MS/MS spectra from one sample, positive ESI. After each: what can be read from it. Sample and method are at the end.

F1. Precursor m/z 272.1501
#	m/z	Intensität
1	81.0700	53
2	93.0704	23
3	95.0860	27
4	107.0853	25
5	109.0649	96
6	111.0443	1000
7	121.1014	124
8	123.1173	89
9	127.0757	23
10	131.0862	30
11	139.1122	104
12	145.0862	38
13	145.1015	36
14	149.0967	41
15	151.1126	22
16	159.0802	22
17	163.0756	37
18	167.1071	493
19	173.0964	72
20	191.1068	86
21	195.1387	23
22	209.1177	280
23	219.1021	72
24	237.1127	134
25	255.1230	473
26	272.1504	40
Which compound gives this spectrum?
Likely formula C13H18O5 ([M+NH4]+, ion C13H22NO5+). (p = 0.96). Eluted at 269 s.
Peak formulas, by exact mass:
- 272.1504: precursor
- 255.1230: C13H19O5+ loss of NH3
- 237.1127: C13H17O4+ loss of H2O + NH3
- 219.1021: C13H15O3+ loss of 2 H2O + NH3
- 209.1177: C12H17O3+ loss of CH5NO2
- 191.1068: C12H15O2+ loss of CH7NO3
- 173.0964: C12H13O+ loss of CH9NO4
- 167.1071: C10H15O2+
- 149.0967: C10H13O+
- 139.1122: C9H15O+
- 123.1173: C9H15+
- 121.1014: C9H13+
- 111.0443: C6H7O2+
- 109.0649: C7H9O+
- 81.0700: C6H9+

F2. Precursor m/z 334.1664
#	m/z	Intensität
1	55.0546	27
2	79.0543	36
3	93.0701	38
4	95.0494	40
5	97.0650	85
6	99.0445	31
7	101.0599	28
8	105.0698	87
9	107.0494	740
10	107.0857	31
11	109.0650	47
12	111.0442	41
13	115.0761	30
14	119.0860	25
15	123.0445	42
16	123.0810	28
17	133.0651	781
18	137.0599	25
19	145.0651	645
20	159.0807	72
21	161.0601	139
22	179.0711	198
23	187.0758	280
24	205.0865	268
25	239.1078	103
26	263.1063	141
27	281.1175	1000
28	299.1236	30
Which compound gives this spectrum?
Likely formula C18H20O5 ([M+NH4]+, ion C18H24NO5+). (p = 0.98). Eluted at 270 s.
Peak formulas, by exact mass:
- 281.1175: C18H17O3+ loss of 2 H2O + NH3
- 263.1063: C18H15O2+ loss of H9NO3
- 239.1078: C16H15O2+ loss of C2H9NO3
- 205.0865: C12H13O3+
- 187.0758: C12H11O2+
- 179.0711: C10H11O3+
- 161.0601: C10H9O2+
- 159.0807: C11H11O+
- 145.0651: C10H9O+
- 133.0651: C9H9O+
- 123.0445: C7H7O2+
- 111.0442: C6H7O2+
- 109.0650: C7H9O+
- 107.0494: C7H7O+
- 105.0698: C8H9+
- 97.0650: C6H9O+

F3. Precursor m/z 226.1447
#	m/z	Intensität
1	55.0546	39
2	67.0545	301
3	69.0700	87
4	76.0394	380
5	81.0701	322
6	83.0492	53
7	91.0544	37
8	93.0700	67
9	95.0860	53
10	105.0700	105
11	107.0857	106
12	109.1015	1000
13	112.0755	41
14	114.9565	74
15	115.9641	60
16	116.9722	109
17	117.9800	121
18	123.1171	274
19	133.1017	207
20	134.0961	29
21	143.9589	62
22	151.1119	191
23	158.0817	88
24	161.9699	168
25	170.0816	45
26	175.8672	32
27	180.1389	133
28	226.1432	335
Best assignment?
The ion is C12H20NO3+. Likely class: Carboxylic acids and derivatives. (p = 1.00). Eluted at 270 s.
Peak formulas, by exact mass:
- 226.1432: precursor
- 180.1389: C11H18NO+ loss of CH2O2
- 170.0816: C8H12NO3+ loss of C4H8
- 158.0817: C7H12NO3+ loss of C5H8
- 151.1119: C10H15O+ loss of C2H5NO2
- 133.1017: C10H13+ loss of C2H7NO3
- 123.1171: C9H15+
- 112.0755: C6H10NO+
- 109.1015: C8H13+
- 107.0857: C8H11+
- 105.0700: C8H9+
- 95.0860: C7H11+
- 93.0700: C7H9+
- 83.0492: C5H7O+
- 81.0701: C6H9+
- 76.0394: C2H6NO2+
- 69.0700: C5H9+
- 67.0545: C5H7+

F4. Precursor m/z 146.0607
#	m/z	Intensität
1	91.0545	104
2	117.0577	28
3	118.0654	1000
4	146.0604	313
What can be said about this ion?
The ion is C9H8NO+. (p = 1.00). Eluted at 272 s.
Peak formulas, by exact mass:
- 146.0604: precursor
- 118.0654: C8H8N+ loss of CO
- 91.0545: C7H7+ loss of C2HNO

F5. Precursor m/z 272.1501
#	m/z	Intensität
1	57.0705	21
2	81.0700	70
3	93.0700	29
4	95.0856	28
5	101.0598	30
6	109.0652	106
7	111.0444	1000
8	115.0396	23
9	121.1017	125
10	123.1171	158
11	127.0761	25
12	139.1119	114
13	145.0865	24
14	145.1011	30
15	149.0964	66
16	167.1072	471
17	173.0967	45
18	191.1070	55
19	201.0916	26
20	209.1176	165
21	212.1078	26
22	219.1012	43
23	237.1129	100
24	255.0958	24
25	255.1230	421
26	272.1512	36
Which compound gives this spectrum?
Likely formula C13H18O5 ([M+NH4]+, ion C13H22NO5+). (p = 0.97). Eluted at 273 s.
Peak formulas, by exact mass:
- 272.1512: precursor
- 255.1230: C13H19O5+ loss of NH3
- 237.1129: C13H17O4+ loss of H2O + NH3
- 219.1012: C13H15O3+ loss of 2 H2O + NH3
- 209.1176: C12H17O3+ loss of CH5NO2
- 191.1070: C12H15O2+ loss of CH7NO3
- 173.0967: C12H13O+ loss of CH9NO4
- 167.1072: C10H15O2+
- 149.0964: C10H13O+
- 139.1119: C9H15O+
- 123.1171: C9H15+
- 121.1017: C9H13+
- 111.0444: C6H7O2+
- 109.0652: C7H9O+
- 81.0700: C6H9+

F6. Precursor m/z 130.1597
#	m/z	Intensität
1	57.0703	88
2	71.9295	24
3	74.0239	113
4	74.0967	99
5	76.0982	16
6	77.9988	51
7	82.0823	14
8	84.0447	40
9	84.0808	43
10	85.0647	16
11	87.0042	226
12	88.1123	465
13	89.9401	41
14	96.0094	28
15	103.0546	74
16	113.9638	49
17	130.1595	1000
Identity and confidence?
The ion is C8H20N+. Likely class: Organonitrogen compounds. (p = 1.00). Eluted at 274 s.
Peak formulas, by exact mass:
- 130.1595: precursor
- 88.1123: C5H14N+ loss of C3H6
- 74.0967: C4H12N+ loss of C4H8
- 57.0703: C4H9+ loss of C4H11N

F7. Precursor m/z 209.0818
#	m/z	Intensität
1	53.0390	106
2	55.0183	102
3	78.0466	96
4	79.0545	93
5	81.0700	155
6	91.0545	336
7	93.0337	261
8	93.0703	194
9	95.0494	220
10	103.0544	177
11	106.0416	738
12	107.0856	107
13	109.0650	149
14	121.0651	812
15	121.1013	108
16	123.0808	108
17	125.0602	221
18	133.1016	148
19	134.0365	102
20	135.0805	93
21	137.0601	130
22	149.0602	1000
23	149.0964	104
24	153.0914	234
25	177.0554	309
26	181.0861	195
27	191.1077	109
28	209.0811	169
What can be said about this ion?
The ion is C11H13O4+. (p = 1.00). Eluted at 274 s.
Peak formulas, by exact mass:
- 209.0811: precursor
- 181.0861: C10H13O3+ loss of CO
- 177.0554: C10H9O3+ loss of CH4O
- 153.0914: C9H13O2+ loss of C2O2
- 149.0602: C9H9O2+ loss of C2H4O2
- 137.0601: C8H9O2+ loss of C3H4O2
- 135.0805: C9H11O+ loss of C2H2O3
- 134.0365: C8H6O2+•
- 125.0602: C7H9O2+ loss of C4H4O2
- 123.0808: C8H11O+ loss of C3H2O3
- 121.1013: C9H13+ loss of C2O4
- 121.0651: C8H9O+ loss of C3H4O3
- 109.0650: C7H9O+
- 107.0856: C8H11+
- 106.0416: C7H6O+•
- 103.0544: C8H7+
- 95.0494: C6H7O+
- 93.0703: C7H9+
- 93.0337: C6H5O+
- 91.0545: C7H7+
- 81.0700: C6H9+
- 79.0545: C6H7+
- 55.0183: C3H3O+
- 53.0390: C4H5+

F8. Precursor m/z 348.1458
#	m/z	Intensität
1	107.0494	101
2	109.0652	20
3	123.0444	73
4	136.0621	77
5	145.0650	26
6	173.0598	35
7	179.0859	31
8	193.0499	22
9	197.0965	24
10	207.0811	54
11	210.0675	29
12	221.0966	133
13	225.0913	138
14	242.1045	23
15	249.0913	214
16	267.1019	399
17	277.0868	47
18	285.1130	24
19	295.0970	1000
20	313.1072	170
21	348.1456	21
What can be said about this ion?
Likely formula C18H18O6 ([M+NH4]+, ion C18H22NO6+). (p = 0.98). Eluted at 275 s.
Peak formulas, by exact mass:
- 348.1456: precursor
- 313.1072: C18H17O5+ loss of H2O + NH3
- 295.0970: C18H15O4+ loss of 2 H2O + NH3
- 277.0868: C18H13O3+ loss of H9NO3
- 267.1019: C17H15O3+ loss of CH7NO3
- 249.0913: C17H13O2+ loss of CH9NO4
- 225.0913: C15H13O2+
- 221.0966: C16H13O+
- 207.0811: C15H11O+
- 123.0444: C7H7O2+
- 107.0494: C7H7O+
Possible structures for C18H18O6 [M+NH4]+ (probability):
- O=C(O)CCc1ccc(O)c(-c2cc(CCC(=O)O)ccc2O)c1: 0.09
- 2,2-bis(3-hydroxyphenyl)hexanedioic acid, O=C(O)CCCC(C(=O)O)(c1cccc(O)c1)c1cccc(O)c1: 0.04
- O=C(O)CCc1cccc(O)c1-c1c(O)cccc1CCC(=O)O (in silico): 0.03
- other: 0.84

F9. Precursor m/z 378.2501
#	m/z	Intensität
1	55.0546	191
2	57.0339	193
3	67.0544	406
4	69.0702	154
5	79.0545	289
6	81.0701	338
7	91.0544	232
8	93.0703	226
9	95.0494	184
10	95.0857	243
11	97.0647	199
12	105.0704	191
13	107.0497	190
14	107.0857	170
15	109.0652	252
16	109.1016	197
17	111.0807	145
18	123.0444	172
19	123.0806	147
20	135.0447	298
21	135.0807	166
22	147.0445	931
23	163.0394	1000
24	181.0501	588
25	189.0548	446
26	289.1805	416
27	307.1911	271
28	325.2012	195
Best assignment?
Likely formula C18H32O7 ([M+NH4]+, ion C18H36NO7+). (p = 0.92). Eluted at 276 s.
Peak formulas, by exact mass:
- 325.2012: C18H29O5+ loss of 2 H2O + NH3
- 307.1911: C18H27O4+ loss of H9NO3
- 289.1805: C18H25O3+ loss of H11NO4
- 189.0548: C11H9O3+
- 181.0501: C9H9O4+
- 163.0394: C9H7O3+
- 147.0445: C9H7O2+
- 135.0807: C9H11O+
- 135.0447: C8H7O2+
- 123.0806: C8H11O+
- 123.0444: C7H7O2+
- 111.0807: C7H11O+
- 109.1016: C8H13+
- 109.0652: C7H9O+
- 107.0857: C8H11+
- 107.0497: C7H7O+
- 105.0704: C8H9+
- 97.0647: C6H9O+
- 95.0857: C7H11+
- 95.0494: C6H7O+
- 93.0703: C7H9+
- 91.0544: C7H7+
- 81.0701: C6H9+
- 79.0545: C6H7+
- 69.0702: C5H9+
- 67.0544: C5H7+
- 57.0339: C3H5O+
- 55.0546: C4H7+

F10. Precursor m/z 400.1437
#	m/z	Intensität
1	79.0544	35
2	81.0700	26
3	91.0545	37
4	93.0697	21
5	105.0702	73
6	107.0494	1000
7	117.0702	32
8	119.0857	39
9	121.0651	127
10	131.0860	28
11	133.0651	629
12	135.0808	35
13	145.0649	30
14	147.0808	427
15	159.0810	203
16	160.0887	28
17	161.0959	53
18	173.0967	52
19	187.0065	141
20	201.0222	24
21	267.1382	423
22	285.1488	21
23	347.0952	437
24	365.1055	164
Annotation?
Likely formula C18H22O7S ([M+NH4]+, ion C18H26NO7S+). (p = 0.98). Eluted at 277 s.
Peak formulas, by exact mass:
- 365.1055: C18H21O6S+ loss of H2O + NH3
- 347.0952: C18H19O5S+ loss of 2 H2O + NH3
- 187.0065: C7H7O4S+
- 173.0967: C12H13O+
- 161.0959: C11H13O+
- 159.0810: C11H11O+
- 147.0808: C10H11O+
- 133.0651: C9H9O+
- 121.0651: C8H9O+
- 107.0494: C7H7O+
- 105.0702: C8H9+
Possible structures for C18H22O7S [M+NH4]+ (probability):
- Enterodiol sulfate, O=S(=O)(O)Oc1cccc(CC(CO)C(CO)Cc2cccc(O)c2)c1: 0.45
- other: 0.55

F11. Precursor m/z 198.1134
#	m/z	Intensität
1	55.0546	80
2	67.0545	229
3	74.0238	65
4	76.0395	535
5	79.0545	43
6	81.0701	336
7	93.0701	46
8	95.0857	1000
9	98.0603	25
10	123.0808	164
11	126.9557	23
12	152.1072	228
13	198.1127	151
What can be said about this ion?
The ion is C10H16NO3+. (p = 1.00). Eluted at 278 s.
Peak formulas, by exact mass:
- 198.1127: precursor
- 152.1072: C9H14NO+ loss of CH2O2
- 123.0808: C8H11O+ loss of C2H5NO2
- 95.0857: C7H11+
- 93.0701: C7H9+
- 81.0701: C6H9+
- 79.0545: C6H7+
- 76.0395: C2H6NO2+
- 74.0238: C2H4NO2+
- 67.0545: C5H7+
- 55.0546: C4H7+

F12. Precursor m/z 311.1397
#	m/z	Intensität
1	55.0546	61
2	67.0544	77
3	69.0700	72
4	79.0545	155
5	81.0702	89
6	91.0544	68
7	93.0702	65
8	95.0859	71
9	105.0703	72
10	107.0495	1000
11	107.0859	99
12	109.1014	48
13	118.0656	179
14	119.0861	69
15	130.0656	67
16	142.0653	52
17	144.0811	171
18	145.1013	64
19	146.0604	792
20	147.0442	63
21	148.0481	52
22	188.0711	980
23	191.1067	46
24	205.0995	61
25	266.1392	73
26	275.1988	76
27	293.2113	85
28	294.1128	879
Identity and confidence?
The ion is C18H19N2O3+. (p = 1.00). Eluted at 279 s.
Peak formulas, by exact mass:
- 294.1128: C18H16NO3+ loss of NH3
- 191.1067: C12H15O2+
- 188.0711: C11H10NO2+
- 147.0442: C9H7O2+
- 146.0604: C9H8NO+
- 145.1013: C11H13+
- 144.0811: C10H10N+
- 142.0653: C10H8N+
- 130.0656: C9H8N+
- 119.0861: C9H11+
- 118.0656: C8H8N+
- 109.1014: C8H13+
- 107.0859: C8H11+
- 107.0495: C7H7O+
- 105.0703: C8H9+
- 95.0859: C7H11+
- 93.0702: C7H9+
- 91.0544: C7H7+
- 81.0702: C6H9+
- 79.0545: C6H7+
- 69.0700: C5H9+
- 67.0544: C5H7+
- 55.0546: C4H7+

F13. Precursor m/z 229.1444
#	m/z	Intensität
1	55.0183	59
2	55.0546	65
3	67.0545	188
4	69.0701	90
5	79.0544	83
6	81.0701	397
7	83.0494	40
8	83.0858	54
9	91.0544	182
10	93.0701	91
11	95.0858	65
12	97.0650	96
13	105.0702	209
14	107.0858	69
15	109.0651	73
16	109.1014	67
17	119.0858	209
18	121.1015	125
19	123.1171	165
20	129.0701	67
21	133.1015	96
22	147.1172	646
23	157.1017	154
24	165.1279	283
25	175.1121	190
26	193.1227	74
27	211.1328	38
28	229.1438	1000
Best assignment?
FA 12:2;O2, C12H20O4, [M+H]+ (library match). Eluted at 280 s.
Peak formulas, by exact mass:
- 229.1438: precursor
- 193.1227: C12H17O2+ loss of 2 H2O
- 175.1121: C12H15O+ loss of 3 H2O
- 165.1279: C11H17O+ loss of CH2O2 + H2O
- 157.1017: C12H13+ loss of H8O4
- 147.1172: C11H15+ loss of CH6O4
- 133.1015: C10H13+ loss of C2H8O4
- 129.0701: C10H9+
- 123.1171: C9H15+
- 121.1015: C9H13+
- 119.0858: C9H11+
- 109.1014: C8H13+
- 109.0651: C7H9O+
- 107.0858: C8H11+
- 105.0702: C8H9+
- 97.0650: C6H9O+
- 95.0858: C7H11+
- 93.0701: C7H9+
- 91.0544: C7H7+
- 83.0858: C6H11+
- 83.0494: C5H7O+
- 81.0701: C6H9+
- 79.0544: C6H7+
- 69.0701: C5H9+
- 67.0545: C5H7+
- 55.0546: C4H7+
- 55.0183: C3H3O+

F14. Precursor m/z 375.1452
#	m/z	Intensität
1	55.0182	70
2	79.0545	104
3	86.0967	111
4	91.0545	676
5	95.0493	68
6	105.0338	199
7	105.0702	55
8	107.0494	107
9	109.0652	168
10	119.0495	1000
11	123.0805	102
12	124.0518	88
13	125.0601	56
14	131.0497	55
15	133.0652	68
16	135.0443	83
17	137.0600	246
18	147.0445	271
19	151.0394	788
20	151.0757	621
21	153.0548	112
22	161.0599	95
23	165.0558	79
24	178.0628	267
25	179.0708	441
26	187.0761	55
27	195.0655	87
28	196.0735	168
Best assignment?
Best formula C20H22O7 as [M+H]+; not identified further. Eluted at 280 s.
Peak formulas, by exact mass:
- 196.0735: C10H12O4+•
- 195.0655: C10H11O4+
- 187.0761: C12H11O2+
- 179.0708: C10H11O3+
- 178.0628: C10H10O3+•
- 165.0558: C9H9O3+
- 161.0599: C10H9O2+
- 153.0548: C8H9O3+
- 151.0757: C9H11O2+
- 151.0394: C8H7O3+
- 147.0445: C9H7O2+
- 137.0600: C8H9O2+
- 135.0443: C8H7O2+
- 133.0652: C9H9O+
- 131.0497: C9H7O+
- 125.0601: C7H9O2+
- 123.0805: C8H11O+
- 119.0495: C8H7O+
- 109.0652: C7H9O+
- 107.0494: C7H7O+
- 105.0702: C8H9+
- 105.0338: C7H5O+
- 95.0493: C6H7O+
- 91.0545: C7H7+
- 79.0545: C6H7+
- 55.0182: C3H3O+

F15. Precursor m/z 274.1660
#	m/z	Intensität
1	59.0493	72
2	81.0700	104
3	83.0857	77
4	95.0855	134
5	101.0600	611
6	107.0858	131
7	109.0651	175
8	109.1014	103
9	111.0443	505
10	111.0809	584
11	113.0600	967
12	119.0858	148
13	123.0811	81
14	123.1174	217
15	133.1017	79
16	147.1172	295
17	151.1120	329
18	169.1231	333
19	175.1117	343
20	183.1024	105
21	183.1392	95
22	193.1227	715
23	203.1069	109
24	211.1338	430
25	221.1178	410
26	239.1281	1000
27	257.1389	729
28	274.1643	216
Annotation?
The ion is C13H24NO5+. (p = 1.00). Eluted at 281 s.
Peak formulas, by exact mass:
- 274.1643: precursor
- 257.1389: C13H21O5+ loss of NH3
- 239.1281: C13H19O4+ loss of H2O + NH3
- 221.1178: C13H17O3+ loss of 2 H2O + NH3
- 211.1338: C12H19O3+ loss of CH5NO2
- 203.1069: C13H15O2+ loss of H9NO3
- 193.1227: C12H17O2+ loss of CH7NO3
- 183.1392: C11H19O2+ loss of C2H5NO3
- 183.1024: C10H15O3+ loss of C3H9NO2
- 175.1117: C12H15O+ loss of CH9NO4
- 169.1231: C10H17O2+
- 151.1120: C10H15O+
- 147.1172: C11H15+
- 133.1017: C10H13+
- 123.1174: C9H15+
- 123.0811: C8H11O+
- 119.0858: C9H11+
- 113.0600: C6H9O2+
- 111.0809: C7H11O+
- 111.0443: C6H7O2+
- 109.1014: C8H13+
- 109.0651: C7H9O+
- 107.0858: C8H11+
- 101.0600: C5H9O2+
- 95.0855: C7H11+
- 83.0857: C6H11+
- 81.0700: C6H9+
- 59.0493: C3H7O+

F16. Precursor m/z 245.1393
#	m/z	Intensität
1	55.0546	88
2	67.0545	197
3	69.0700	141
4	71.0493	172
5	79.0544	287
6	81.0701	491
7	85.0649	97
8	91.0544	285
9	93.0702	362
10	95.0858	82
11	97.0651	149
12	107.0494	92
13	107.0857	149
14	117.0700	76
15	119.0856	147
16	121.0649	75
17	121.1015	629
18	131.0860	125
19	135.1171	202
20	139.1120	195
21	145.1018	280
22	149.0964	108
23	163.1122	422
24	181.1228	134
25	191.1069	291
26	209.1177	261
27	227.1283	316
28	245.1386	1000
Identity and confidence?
Level 3: related to the [M+H]+ ion of Decarestrictine D, CC1CC(O)C=CC(O)C(O)CC(=O)O1, with +C2H4 (+28.0313 Da). Formula C12H20O5, [M+H]+. The scaffold is a hypothesis. Eluted at 282 s.
Peak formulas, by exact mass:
- 245.1386: precursor
- 209.1177: C12H17O3+ loss of 2 H2O
- 191.1069: C12H15O2+ loss of 3 H2O
- 181.1228: C11H17O2+ loss of CH2O2 + H2O
- 163.1122: C11H15O+ loss of CH6O4
- 149.0964: C10H13O+ loss of C2H8O4
- 145.1018: C11H13+
- 139.1120: C9H15O+
- 135.1171: C10H15+
- 131.0860: C10H11+
- 121.1015: C9H13+
- 121.0649: C8H9O+
- 119.0856: C9H11+
- 117.0700: C9H9+
- 107.0857: C8H11+
- 107.0494: C7H7O+
- 97.0651: C6H9O+
- 95.0858: C7H11+
- 93.0702: C7H9+
- 91.0544: C7H7+
- 85.0649: C5H9O+
- 81.0701: C6H9+
- 79.0544: C6H7+
- 71.0493: C4H7O+
- 67.0545: C5H7+
- 55.0546: C4H7+

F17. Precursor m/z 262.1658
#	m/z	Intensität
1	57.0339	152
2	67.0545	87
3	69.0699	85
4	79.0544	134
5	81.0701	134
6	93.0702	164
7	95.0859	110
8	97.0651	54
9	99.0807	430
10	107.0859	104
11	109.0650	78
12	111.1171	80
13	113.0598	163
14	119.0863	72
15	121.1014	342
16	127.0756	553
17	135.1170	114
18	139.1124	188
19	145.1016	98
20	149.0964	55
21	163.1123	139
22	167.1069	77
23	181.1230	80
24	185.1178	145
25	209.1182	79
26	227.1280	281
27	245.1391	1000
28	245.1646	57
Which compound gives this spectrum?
Likely formula C12H20O5 ([M+NH4]+, ion C12H24NO5+). (p = 0.99). Eluted at 282 s.
Peak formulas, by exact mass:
- 245.1391: C12H21O5+ loss of NH3
- 227.1280: C12H19O4+ loss of H2O + NH3
- 209.1182: C12H17O3+ loss of 2 H2O + NH3
- 185.1178: C10H17O3+ loss of C2H7NO2
- 181.1230: C11H17O2+ loss of CH7NO3
- 167.1069: C10H15O2+ loss of C2H9NO3
- 163.1123: C11H15O+ loss of CH9NO4
- 149.0964: C10H13O+
- 145.1016: C11H13+
- 139.1124: C9H15O+
- 135.1170: C10H15+
- 127.0756: C7H11O2+
- 121.1014: C9H13+
- 119.0863: C9H11+
- 113.0598: C6H9O2+
- 111.1171: C8H15+
- 109.0650: C7H9O+
- 107.0859: C8H11+
- 99.0807: C6H11O+
- 97.0651: C6H9O+
- 95.0859: C7H11+
- 93.0702: C7H9+
- 81.0701: C6H9+
- 79.0544: C6H7+
- 69.0699: C5H9+
- 67.0545: C5H7+
- 57.0339: C3H5O+

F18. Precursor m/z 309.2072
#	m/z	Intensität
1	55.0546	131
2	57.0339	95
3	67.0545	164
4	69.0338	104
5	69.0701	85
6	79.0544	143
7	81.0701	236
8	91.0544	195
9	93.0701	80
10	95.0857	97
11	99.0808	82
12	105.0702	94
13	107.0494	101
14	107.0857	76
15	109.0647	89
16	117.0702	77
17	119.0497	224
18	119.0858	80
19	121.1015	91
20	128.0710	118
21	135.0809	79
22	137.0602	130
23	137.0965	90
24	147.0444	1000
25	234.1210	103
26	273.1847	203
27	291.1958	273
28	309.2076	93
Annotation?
The ion is C18H29O4+. May be an in-source fragment. (p = 0.91). Eluted at 283 s.
Peak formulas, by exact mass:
- 309.2076: precursor
- 291.1958: C18H27O3+ loss of H2O
- 273.1847: C18H25O2+ loss of 2 H2O
- 147.0444: C9H7O2+
- 137.0965: C9H13O+
- 137.0602: C8H9O2+
- 135.0809: C9H11O+
- 121.1015: C9H13+
- 119.0858: C9H11+
- 119.0497: C8H7O+
- 117.0702: C9H9+
- 109.0647: C7H9O+
- 107.0857: C8H11+
- 107.0494: C7H7O+
- 105.0702: C8H9+
- 99.0808: C6H11O+
- 95.0857: C7H11+
- 93.0701: C7H9+
- 91.0544: C7H7+
- 81.0701: C6H9+
- 79.0544: C6H7+
- 69.0701: C5H9+
- 69.0338: C4H5O+
- 67.0545: C5H7+
- 57.0339: C3H5O+
- 55.0546: C4H7+

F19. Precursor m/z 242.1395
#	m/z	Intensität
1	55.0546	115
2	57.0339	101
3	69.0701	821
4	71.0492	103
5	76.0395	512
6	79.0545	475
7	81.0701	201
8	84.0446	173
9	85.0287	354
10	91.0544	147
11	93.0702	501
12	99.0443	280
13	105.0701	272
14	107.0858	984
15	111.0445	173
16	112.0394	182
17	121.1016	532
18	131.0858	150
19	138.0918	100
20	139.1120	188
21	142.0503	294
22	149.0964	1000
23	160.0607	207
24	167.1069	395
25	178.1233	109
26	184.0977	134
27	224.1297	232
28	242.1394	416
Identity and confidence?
The ion is C12H20NO4+. Likely class: Carboxylic acids and derivatives. (p = 0.99). Eluted at 283 s.
Peak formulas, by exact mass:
- 242.1394: precursor
- 184.0977: C9H14NO3+ loss of C3H6O
- 178.1233: C11H16NO+ loss of CH2O2 + H2O
- 167.1069: C10H15O2+ loss of C2H5NO2
- 160.0607: C6H10NO4+ loss of C6H10
- 149.0964: C10H13O+ loss of C2H7NO3
- 142.0503: C6H8NO3+
- 139.1120: C9H15O+
- 138.0918: C8H12NO+
- 131.0858: C10H11+
- 121.1016: C9H13+
- 112.0394: C5H6NO2+
- 111.0445: C6H7O2+
- 107.0858: C8H11+
- 105.0701: C8H9+
- 99.0443: C5H7O2+
- 93.0702: C7H9+
- 91.0544: C7H7+
- 85.0287: C4H5O2+
- 84.0446: C4H6NO+
- 81.0701: C6H9+
- 79.0545: C6H7+
- 76.0395: C2H6NO2+
- 71.0492: C4H7O+
- 69.0701: C5H9+
- 57.0339: C3H5O+
- 55.0546: C4H7+

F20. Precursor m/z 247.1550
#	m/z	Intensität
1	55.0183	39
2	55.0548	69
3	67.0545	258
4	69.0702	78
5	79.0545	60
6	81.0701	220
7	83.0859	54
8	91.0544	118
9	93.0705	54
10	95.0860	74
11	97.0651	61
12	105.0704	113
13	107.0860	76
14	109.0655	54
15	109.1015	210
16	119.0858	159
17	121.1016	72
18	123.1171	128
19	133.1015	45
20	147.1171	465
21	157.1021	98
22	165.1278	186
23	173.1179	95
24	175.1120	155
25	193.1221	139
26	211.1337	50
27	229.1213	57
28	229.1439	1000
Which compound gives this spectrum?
Likely formula C12H22O5 ([M+H]+, ion C12H23O5+). (p = 0.99). Eluted at 284 s.
Peak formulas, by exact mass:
- 229.1439: C12H21O4+ loss of H2O
- 211.1337: C12H19O3+ loss of 2 H2O
- 193.1221: C12H17O2+ loss of 3 H2O
- 175.1120: C12H15O+ loss of H8O4
- 173.1179: C9H17O3+ loss of C3H6O2
- 165.1278: C11H17O+ loss of CH6O4
- 157.1021: C12H13+ loss of H10O5
- 147.1171: C11H15+
- 133.1015: C10H13+
- 123.1171: C9H15+
- 121.1016: C9H13+
- 119.0858: C9H11+
- 109.1015: C8H13+
- 109.0655: C7H9O+
- 107.0860: C8H11+
- 105.0704: C8H9+
- 97.0651: C6H9O+
- 95.0860: C7H11+
- 93.0705: C7H9+
- 91.0544: C7H7+
- 83.0859: C6H11+
- 81.0701: C6H9+
- 79.0545: C6H7+
- 69.0702: C5H9+
- 67.0545: C5H7+
- 55.0548: C4H7+
Possible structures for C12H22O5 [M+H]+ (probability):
- 3-hydroxydodecanedioic acid, O=C(O)CCCCCCCCC(O)CC(=O)O: 0.23
- 4-hydroxydodecanedioic acid, O=C(O)CCCCCCCC(O)CCC(=O)O (in silico): 0.07
- 5-hydroxydodecanedioic acid, O=C(O)CCCCCCC(O)CCCC(=O)O: 0.05
- 6-hydroxydodecanedioic acid, O=C(O)CCCCCC(O)CCCCC(=O)O: 0.04
- other: 0.61

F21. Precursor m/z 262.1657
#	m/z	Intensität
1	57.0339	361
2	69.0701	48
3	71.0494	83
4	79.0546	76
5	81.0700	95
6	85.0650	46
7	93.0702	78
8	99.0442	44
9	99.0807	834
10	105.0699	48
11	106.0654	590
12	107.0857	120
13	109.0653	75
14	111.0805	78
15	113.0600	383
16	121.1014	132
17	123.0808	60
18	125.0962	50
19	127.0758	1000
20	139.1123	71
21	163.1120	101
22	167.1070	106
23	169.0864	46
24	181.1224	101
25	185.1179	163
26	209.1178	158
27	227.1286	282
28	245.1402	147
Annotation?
The ion is C12H24NO5+. (p = 0.99). Eluted at 285 s.
Peak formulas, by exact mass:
- 227.1286: C12H19O4+ loss of H2O + NH3
- 209.1178: C12H17O3+ loss of 2 H2O + NH3
- 185.1179: C10H17O3+ loss of C2H7NO2
- 181.1224: C11H17O2+ loss of CH7NO3
- 169.0864: C9H13O3+ loss of C3H11NO2
- 167.1070: C10H15O2+ loss of C2H9NO3
- 163.1120: C11H15O+ loss of CH9NO4
- 139.1123: C9H15O+
- 127.0758: C7H11O2+
- 125.0962: C8H13O+
- 123.0808: C8H11O+
- 121.1014: C9H13+
- 113.0600: C6H9O2+
- 111.0805: C7H11O+
- 109.0653: C7H9O+
- 107.0857: C8H11+
- 105.0699: C8H9+
- 99.0807: C6H11O+
- 99.0442: C5H7O2+
- 93.0702: C7H9+
- 85.0650: C5H9O+
- 81.0700: C6H9+
- 79.0546: C6H7+
- 71.0494: C4H7O+
- 69.0701: C5H9+
- 57.0339: C3H5O+

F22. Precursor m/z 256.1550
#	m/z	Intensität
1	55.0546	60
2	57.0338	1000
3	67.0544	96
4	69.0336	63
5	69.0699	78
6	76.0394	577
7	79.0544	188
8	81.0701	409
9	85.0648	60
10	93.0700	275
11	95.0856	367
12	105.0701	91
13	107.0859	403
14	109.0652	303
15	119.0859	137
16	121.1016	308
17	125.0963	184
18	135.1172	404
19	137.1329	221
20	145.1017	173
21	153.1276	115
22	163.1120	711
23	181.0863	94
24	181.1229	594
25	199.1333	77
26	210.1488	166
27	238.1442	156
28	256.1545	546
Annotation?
The ion is C13H22NO4+. Likely class: Carboxylic acids and derivatives. (p = 1.00). Eluted at 286 s.
Peak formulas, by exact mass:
- 256.1545: precursor
- 238.1442: C13H20NO3+ loss of H2O
- 210.1488: C12H20NO2+ loss of CH2O2
- 199.1333: C11H19O3+ loss of C2H3NO
- 181.1229: C11H17O2+ loss of C2H5NO2
- 181.0863: C10H13O3+ loss of C3H9NO
- 163.1120: C11H15O+ loss of C2H7NO3
- 153.1276: C10H17O+
- 145.1017: C11H13+
- 137.1329: C10H17+
- 135.1172: C10H15+
- 125.0963: C8H13O+
- 121.1016: C9H13+
- 119.0859: C9H11+
- 109.0652: C7H9O+
- 107.0859: C8H11+
- 105.0701: C8H9+
- 95.0856: C7H11+
- 93.0700: C7H9+
- 85.0648: C5H9O+
- 81.0701: C6H9+
- 79.0544: C6H7+
- 76.0394: C2H6NO2+
- 69.0699: C5H9+
- 69.0336: C4H5O+
- 67.0544: C5H7+
- 57.0338: C3H5O+
- 55.0546: C4H7+

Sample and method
Organism or sample type: Mus musculus
MS platform: Q Exactive
Project: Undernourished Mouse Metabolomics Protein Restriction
